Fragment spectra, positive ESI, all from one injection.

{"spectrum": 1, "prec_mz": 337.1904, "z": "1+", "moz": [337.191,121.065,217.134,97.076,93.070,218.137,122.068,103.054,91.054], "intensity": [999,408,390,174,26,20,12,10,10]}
Composition C21H25N2O2+; not identified further. Retention time: 3.2 min.
Annotated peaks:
93.070: C7H9+
97.076: C5H9N2+
121.065: C8H9O+
217.134: C13H17N2O+
337.191: C21H25N2O2+ precursor

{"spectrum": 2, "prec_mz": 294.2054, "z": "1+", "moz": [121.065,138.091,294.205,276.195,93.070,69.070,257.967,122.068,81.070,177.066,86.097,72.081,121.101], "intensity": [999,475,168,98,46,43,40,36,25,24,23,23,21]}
Likely formula C17H27NO3 ([M+H]+, ion C17H28NO3+). Retention time: 3.8 min.
Annotated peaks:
69.070: C5H9+
93.070: C7H9+
121.065: C8H9O+
138.091: C8H12NO+
276.195: C17H26NO2+ (H2O lost)
294.205: C17H28NO3+ precursor

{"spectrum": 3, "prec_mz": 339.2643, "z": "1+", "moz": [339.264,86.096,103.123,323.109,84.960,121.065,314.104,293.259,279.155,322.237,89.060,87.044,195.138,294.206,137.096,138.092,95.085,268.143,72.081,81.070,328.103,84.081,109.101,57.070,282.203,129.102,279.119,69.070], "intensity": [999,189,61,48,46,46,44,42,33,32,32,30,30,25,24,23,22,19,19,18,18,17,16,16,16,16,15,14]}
Ion formula probably C19H35N2O3+. Retention time: 3.8 min.
Annotated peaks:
57.070: C4H9+
69.070: C5H9+
72.081: C4H10N+
81.070: C6H9+
84.081: C5H10N+
86.096: C5H12N+
87.044: C4H7O2+
95.085: C7H11+
103.123: C5H15N2+
109.101: C8H13+
121.065: C8H9O+
129.102: C6H13N2O+
137.096: C9H13O+
138.092: C8H12NO+
195.138: C12H19O2+
293.259: C18H33N2O+ (CH2O2 lost)
294.206: C17H28NO3+ (C2H7N lost)
322.237: C19H32NO3+ (NH3 lost)
339.264: C19H35N2O3+ precursor

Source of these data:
Source: Homo sapiens
Instrument: Q Exactive
Study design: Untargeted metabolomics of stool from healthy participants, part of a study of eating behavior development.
Run details: clinical group: healthy; material: stool; extract: ethanol-water (9:1); method: C18 RP-UHPLC, Q Exactive, positive mode
Data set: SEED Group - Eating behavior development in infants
Keywords: Metabolomics
